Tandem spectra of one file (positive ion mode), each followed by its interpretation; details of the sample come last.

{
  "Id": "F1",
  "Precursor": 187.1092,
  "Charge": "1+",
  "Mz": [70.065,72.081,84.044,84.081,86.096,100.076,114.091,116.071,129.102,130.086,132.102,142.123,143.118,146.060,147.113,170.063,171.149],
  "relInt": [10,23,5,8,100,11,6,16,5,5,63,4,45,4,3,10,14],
  "ion": ["C4H8N+ (C4H7NO3 lost)","C4H10N+ (C4H5NO3 lost)","C4H6NO+ (C4H9NO2 lost)","C5H10N+ (C3H5NO3 lost)","C5H12N+ (C3H3NO3 lost)","","","C5H10NO2+ (C3H5NO lost)","C6H13N2O+ (C2H2O2 lost)","C6H12NO2+ (C2H3NO lost)","C6H14NO2+ (C2HNO lost)","","C7H15N2O+ (CO2 lost)","","","",""]
}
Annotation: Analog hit: Gly-Ile | CCC(C)C(NC(=O)CN)C(=O)O | [M+H]+ | delta -2.0157 | -H2. Ion C8H15N2O3+, neutral C8H14N2O3. The formula is firmer than the structure. RT = 0.9 min

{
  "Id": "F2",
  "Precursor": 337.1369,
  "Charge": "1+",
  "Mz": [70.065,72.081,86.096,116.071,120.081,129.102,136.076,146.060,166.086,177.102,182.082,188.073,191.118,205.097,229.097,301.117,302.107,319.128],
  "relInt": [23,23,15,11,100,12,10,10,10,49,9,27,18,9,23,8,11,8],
  "ion": ["C4H8N+","C4H10N+","C5H12N+","C5H10NO2+","C8H10N+","C6H13N2O+","C8H10NO+","C9H8NO+ (C5H14NNaO5 lost)","C9H12NO2+ (C5H10NNaO4 lost)","C10H13N2O+ (C4H9NaO5 lost)","C9H12NO3+ (C5H10NNaO3 lost)","","C11H15N2O+ (C3H7NaO5 lost)","C11H13N2O2+ (C3H9NaO4 lost)","C13H13N2O2+ (CH9NaO4 lost)","","","C14H20N2NaO5+ (H2O lost)"]
}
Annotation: The ion is C14H22N2NaO6+. Another ion of the same compound would help confirm this. Estimated probability 0.92. RT = 0.9 min

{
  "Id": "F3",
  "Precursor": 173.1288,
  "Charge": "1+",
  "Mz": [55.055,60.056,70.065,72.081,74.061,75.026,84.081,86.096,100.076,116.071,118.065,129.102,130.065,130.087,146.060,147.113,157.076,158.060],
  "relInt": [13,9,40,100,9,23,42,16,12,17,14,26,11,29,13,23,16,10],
  "ion": ["C4H7+ (C4H10N2O2 lost)","","C4H8N+ (C4H9NO2 lost)","C4H10N+ (C4H7NO2 lost)","C3H8NO+ (C5H9NO lost)","","C5H10N+ (C3H7NO2 lost)","C5H12N+ (C3H5NO2 lost)","C5H10NO+ (C3H7NO lost)","C5H10NO2+ (C3H7N lost)","","C6H13N2O+ (C2H4O lost)","","C6H12NO2+ (C2H5N lost)","","C6H15N2O2+ (C2H2 lost)","",""]
}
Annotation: The ion is C8H17N2O2+. Estimated probability 0.93. RT = 1.1 min

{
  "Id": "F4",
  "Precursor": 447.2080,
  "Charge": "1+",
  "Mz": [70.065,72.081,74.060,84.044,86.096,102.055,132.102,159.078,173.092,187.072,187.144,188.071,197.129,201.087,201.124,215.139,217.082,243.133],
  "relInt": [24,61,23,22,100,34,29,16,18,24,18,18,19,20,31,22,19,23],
  "ion": ["C4H8N+","C4H10N+","C3H8NO+","C4H6NO+","C5H12N+","C4H8NO2+","C6H14NO2+","C9H9N3+•","C7H13N2O3+","C7H11N2O4+","C9H19N2O2+","C11H10NO2+","C10H17N2O2+","C8H13N2O4+","C9H17N2O3+","C10H19N2O3+","C8H13N2O5+","C11H19N2O4+"]
}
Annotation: Ion C18H31N4O9+, likely [M+H]+ of C18H30N4O9; structure open. Likely class: Polypeptides. Estimated probability 0.91. RT = 1.2 min

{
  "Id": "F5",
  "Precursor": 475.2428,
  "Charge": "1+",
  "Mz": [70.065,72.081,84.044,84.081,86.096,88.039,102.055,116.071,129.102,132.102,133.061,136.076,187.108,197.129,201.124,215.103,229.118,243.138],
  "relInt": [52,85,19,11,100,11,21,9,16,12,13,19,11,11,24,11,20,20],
  "ion": ["C4H8N+","C4H10N+","C4H6NO+","C5H10N+","C5H12N+","C3H6NO2+","C4H8NO2+","C5H10NO2+","C6H13N2O+","C6H14NO2+","C4H9N2O3+","C8H10NO+","C8H15N2O3+","C10H17N2O2+","C9H17N2O3+","C9H15N2O4+","C10H17N2O4+","C16H19O2+"]
}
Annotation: Ion C20H35N4O9+, likely [M+H]+ of C20H34N4O9; structure open. Likely class: Polypeptides. Estimated probability 0.93. RT = 1.8 min

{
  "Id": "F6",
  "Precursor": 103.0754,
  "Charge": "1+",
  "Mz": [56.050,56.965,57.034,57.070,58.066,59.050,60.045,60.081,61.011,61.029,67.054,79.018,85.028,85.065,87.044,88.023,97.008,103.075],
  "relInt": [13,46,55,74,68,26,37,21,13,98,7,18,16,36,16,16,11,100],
  "ion": ["","","C3H5O+ (C2H6O lost)","C4H9+ (CH2O2 lost)","","C3H7O+ (C2H4O lost)","","","","C2H5O2+ (C3H6 lost)","C5H7+ (2 H2O lost)","","","C5H9O+ (H2O lost)","C4H7O2+ (CH4 lost)","","","C5H11O2+ precursor"]
}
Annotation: Ion C5H11O2+, likely [M+H]+ of C5H10O2; structure open. Estimated probability 0.92. RT = 2.2 min

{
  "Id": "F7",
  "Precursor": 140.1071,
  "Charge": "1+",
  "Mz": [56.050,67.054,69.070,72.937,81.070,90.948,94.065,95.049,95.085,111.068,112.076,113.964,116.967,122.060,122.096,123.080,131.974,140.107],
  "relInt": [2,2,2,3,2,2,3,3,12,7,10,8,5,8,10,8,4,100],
  "ion": ["C3H6N+ (C5H8O lost)","C5H7+ (C3H7NO lost)","C5H9+ (C3H5NO lost)","","C6H9+ (C2H5NO lost)","","C6H8N+ (C2H6O lost)","C6H7O+ (C2H7N lost)","C7H11+ (CH3NO lost)","","C6H10NO+ (C2H4 lost)","","","","C8H12N+ (H2O lost)","C8H11O+ (NH3 lost)","","C8H14NO+ precursor"]
}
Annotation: The ion is C8H14NO+. Estimated probability 0.91. RT = 2.5 min

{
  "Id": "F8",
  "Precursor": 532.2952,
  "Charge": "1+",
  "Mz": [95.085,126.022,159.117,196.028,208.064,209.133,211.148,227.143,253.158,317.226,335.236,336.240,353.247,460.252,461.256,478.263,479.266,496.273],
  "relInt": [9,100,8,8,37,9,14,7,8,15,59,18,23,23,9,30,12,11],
  "ion": ["","C2H8NO3S+","C12H15+","","C7H14NO4S+","C16H17+","C16H19+","C16H19O+","C18H21O+","C24H29+","C24H31O+ (C2H15NO7S lost)","","C24H33O2+ (C2H13NO6S lost)","C26H38NO4S+ (H8O4 lost)","","C26H40NO5S+ (3 H2O lost)","","C26H42NO6S+ (2 H2O lost)"]
}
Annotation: Level 3: related to the [M+H]+ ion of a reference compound, CC(CCC(=O)NCCS(=O)(=O)O)C1CCC2C3C(O)CC4CC(=O)CCC4(C)C3CC(O)C12C, with +H2O (+18.0106 Da). Ion formula C26H46NO8S+. Treat the relationship as a lead only. RT = 2.8 min

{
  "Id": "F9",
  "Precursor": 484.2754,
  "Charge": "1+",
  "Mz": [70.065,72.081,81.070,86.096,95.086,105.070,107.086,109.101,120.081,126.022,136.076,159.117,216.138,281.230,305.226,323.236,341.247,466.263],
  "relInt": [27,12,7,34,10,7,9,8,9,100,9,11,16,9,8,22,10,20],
  "ion": ["C4H8N+","C4H10N+","C6H9+","C5H12N+","C7H11+","C8H9+","C8H11+","C8H13+","C8H10N+","C2H8NO3S+","C8H10NO+","C12H15+","C14H18NO+","C18H33S+","C23H29+ (C2H13NO6S lost)","C23H31O+ (C2H11NO5S lost)","C23H33O2+ (C2H9NO4S lost)","C25H40NO5S+ (H2O lost)"]
}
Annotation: Ion C25H42NO6S+, likely [M+H]+ of C25H41NO6S; structure open. Likely class: Steroids and steroid derivatives. Estimated probability 0.80. RT = 2.9 min

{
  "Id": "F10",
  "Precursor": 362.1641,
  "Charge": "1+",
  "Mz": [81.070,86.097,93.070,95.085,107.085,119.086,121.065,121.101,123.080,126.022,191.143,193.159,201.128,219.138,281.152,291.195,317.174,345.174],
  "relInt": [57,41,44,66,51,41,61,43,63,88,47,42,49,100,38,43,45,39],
  "ion": ["C6H9+","C5H12N+","C7H9+","C7H11+","C8H11+","C9H11+","C8H9O+","C9H13+","C8H11O+","C2H8NO3S+","C13H19O+ (C3H9NO5S lost)","C13H21O+ (C3H7NO5S lost)","C14H17O+ (C2H11NO5S lost)","C14H19O2+ (C2H9NO4S lost)","","","",""]
}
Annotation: The ion is C16H28NO6S+. Another ion of the same compound would help confirm this. Estimated probability 0.92. RT = 3.1 min

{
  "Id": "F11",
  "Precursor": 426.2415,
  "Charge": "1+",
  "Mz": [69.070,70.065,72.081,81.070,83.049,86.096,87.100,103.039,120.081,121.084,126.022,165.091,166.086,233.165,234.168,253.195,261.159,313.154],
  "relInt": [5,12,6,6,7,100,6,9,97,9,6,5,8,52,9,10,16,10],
  "ion": ["C5H9+","C4H8N+","C4H10N+","C6H9+","C5H7O+","C5H12N+","","C4H7O3+","C8H10N+","","","C10H13O2+","C9H12NO2+","C14H21N2O+ (C10H11NO3 lost)","","C19H25+ (C5H7N3O4 lost)","C15H21N2O2+ (C9H11NO2 lost)","C18H21N2O3+ (C6H11NO lost)"]
}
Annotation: Ion C24H32N3O4+, likely [M+H]+ of C24H31N3O4; structure open. Likely class: Polypeptides. Estimated probability 0.96. RT = 3.2 min.
Chance of each structure for C24H31N3O4 [M+H]+: Ile-Phe-Phe, CCC(C)C(N)C(=O)NC(Cc1ccccc1)C(=O)NC(Cc1ccccc1)C(=O)O (0.44) | Leu-Phe-Phe, CC(C)CC(N)C(=O)NC(Cc1ccccc1)C(=O)NC(Cc1ccccc1)C(=O)O (0.09) | other (0.47)

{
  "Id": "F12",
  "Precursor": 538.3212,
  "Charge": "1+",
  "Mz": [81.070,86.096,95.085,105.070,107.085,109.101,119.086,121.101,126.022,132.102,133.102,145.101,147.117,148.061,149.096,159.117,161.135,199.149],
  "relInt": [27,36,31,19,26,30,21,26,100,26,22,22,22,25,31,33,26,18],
  "ion": ["C6H9+","","C7H11+","C8H9+","C8H11+","C8H13+","C9H11+","C9H13+","C2H8NO3S+","","C10H13+","C11H13+","C11H15+","","C10H13O+","C12H15+","","C15H19+"]
}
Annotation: Level 3: related to the [M+H-H2O]+ ion of Taurochenodeoxycholic acid, CC(CCC(=O)NCCS(=O)(=O)O)C1CCC2C3C(O)CC4CC(O)CCC4(C)C3CCC12C, with +C3H4O (+56.0262 Da). That gives C29H48NO6S+. The scaffold is a hypothesis. RT = 3.9 min

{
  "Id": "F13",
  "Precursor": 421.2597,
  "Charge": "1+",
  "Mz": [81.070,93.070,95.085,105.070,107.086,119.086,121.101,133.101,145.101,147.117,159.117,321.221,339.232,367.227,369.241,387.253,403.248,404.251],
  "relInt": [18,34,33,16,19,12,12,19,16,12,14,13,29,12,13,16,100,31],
  "ion": ["C6H9+","C7H9+","C7H11+","C8H9+","C8H11+","C9H11+","C9H13+","C10H13+","C11H13+","C11H15+","C12H15+","C23H29O+ (CH8O5 lost)","C23H31O2+ (CH6O4 lost)","C24H31O3+ (3 H2O lost)","","","C24H35O5+ (H2O lost)",""]
}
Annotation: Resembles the [M+H]+ spectrum of Digitoxigenin (CC12CCC(O)CC1CCC1C2CCC2(C)C(C3=CC(=O)OC3)CCC12O, m/z 375.2530); the precursor differs by +CH2O2. Ion C24H37O6+, neutral C24H36O6. Treat the relationship as a lead only. RT = 4.1 min

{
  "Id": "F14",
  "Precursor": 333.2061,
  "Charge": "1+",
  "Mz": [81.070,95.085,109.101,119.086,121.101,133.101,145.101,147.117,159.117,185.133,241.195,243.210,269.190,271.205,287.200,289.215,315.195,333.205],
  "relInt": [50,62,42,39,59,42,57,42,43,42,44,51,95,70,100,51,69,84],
  "ion": ["C6H9+","C7H11+","C8H13+","C9H11+","C9H13+","C10H13+","C11H13+ (C9H16O4 lost)","C11H15+ (C9H14O4 lost)","C12H15+ (C8H14O4 lost)","C14H17+ (C6H12O4 lost)","","","C19H25O+ (CH2O2 + H2O lost)","","C19H27O2+ (CH2O2 lost)","","C20H27O3+ (H2O lost)","C20H29O4+ precursor"]
}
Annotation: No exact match. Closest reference: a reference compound, C=C1CCC2C(C)(C(=O)O)CCCC2(C)C1CCC(=CCO)CO ([M+H-H2O]+ 319.2268), shifted by +13.9793 (+O -H2). That gives C20H29O4+. Treat the relationship as a lead only. RT = 4.2 min

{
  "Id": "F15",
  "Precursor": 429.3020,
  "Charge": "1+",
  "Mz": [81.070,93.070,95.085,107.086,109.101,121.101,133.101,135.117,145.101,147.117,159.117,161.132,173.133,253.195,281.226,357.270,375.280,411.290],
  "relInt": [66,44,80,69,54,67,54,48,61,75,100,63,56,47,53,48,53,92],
  "ion": ["C6H9+","C7H9+","C7H11+","C8H11+","C8H13+","C9H13+","C10H13+","C10H15+","C11H13+","C11H15+","C12H15+","C12H17+","C13H17+","","C21H29+ (C6H12O4 lost)","","","C27H39O3+ (H2O lost)"]
}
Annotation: Level 3: related to the [M+H]+ ion of Hecogenin, CC1CCC2(OC1)OC1CC3C4CCC5CC(O)CCC5(C)C4CC(=O)C3(C)C1C2C, with -H2 (-2.0157 Da). Ion C27H41O4+, neutral C27H40O4. Treat the relationship as a lead only. RT = 4.3 min

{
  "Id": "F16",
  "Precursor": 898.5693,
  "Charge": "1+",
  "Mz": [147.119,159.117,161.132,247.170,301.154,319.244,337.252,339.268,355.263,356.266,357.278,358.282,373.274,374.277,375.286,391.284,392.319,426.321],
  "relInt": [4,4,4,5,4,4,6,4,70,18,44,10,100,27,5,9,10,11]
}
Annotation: No annotation. RT = 4.4 min

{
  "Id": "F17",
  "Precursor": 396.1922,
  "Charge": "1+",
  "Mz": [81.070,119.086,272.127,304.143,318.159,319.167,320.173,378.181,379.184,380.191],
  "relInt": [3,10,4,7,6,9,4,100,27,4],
  "ion": ["","C9H11+","C16H18NO3+ (C6H8N2O lost)","C19H18N3O+ (C3H8O3 lost)","C20H20N3O+ (C2H6O3 lost)","","","C22H24N3O3+ (H2O lost)","",""]
}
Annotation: Tentative composition C22H26N3O4+. Estimated probability 0.59. RT = 4.9 min

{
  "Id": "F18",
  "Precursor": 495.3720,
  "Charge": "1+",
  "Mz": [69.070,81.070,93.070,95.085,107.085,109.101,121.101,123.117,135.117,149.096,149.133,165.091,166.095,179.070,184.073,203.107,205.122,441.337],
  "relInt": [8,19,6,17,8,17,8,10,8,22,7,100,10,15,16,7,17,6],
  "ion": ["C5H9+","C6H9+","C7H9+","C7H11+","C8H11+","C8H13+","C9H13+","C9H15+","C10H15+","C10H13O+","C11H17+","C10H13O2+","","C10H11O3+","C9H12O4+•","C13H15O2+","C13H17O2+","C29H45O3+ (3 H2O lost)"]
}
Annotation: Ion C29H51O6+, likely [M+H]+ of C29H50O6; structure open. Likely class: Prenol lipids. Estimated probability 0.91. RT = 4.9 min

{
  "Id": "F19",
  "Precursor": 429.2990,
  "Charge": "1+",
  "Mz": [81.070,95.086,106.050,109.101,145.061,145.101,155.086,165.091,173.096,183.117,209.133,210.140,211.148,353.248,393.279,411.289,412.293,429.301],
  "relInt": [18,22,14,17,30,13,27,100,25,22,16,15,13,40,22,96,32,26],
  "ion": ["C6H9+","C7H11+","","C8H13+","","C11H13+","C12H11+","C10H13O2+","C12H13O+","C14H15+","C16H17+","C16H18+•","C16H19+","","","C25H40NaO3+ (H2O lost)","","C25H42NaO4+ precursor"]
}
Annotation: The ion is C25H42NaO4+. Another ion of the same compound would help confirm this. Estimated probability 0.90. RT = 5.2 min

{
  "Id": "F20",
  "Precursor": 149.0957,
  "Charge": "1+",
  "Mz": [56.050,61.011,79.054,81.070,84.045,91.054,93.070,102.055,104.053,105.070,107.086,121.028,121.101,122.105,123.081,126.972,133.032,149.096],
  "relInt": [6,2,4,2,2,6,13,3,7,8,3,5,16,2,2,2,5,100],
  "ion": ["","","C6H7+ (C4H6O lost)","C6H9+ (C4H4O lost)","","C7H7+ (C3H6O lost)","C7H9+ (C3H4O lost)","","","C8H9+ (C2H4O lost)","C8H11+ (C2H2O lost)","","C9H13+ (CO lost)","","C8H11O+ (C2H2 lost)","","","C10H13O+ precursor"]
}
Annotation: The ion is C10H13O+. Estimated probability 1.00. RT = 5.4 min

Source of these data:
Organism: Mus musculus
MS platform: Q-Exactive
Preparation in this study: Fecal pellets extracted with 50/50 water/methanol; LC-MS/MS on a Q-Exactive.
Dose: 8 weeks
Extract: 50/50 water/methanol
Latitude and longitude as deposited: 32.84 N, 117.26 W
Genotype: LDLR knockout
Treatment: room air control
Medium: high-fat diet
Material: feces
Cage: 3
Time: collection 14
Setting: On counter
Dataset: Mouse Fecal Metabolites
Keywords: Mouse, Fecal, Feces
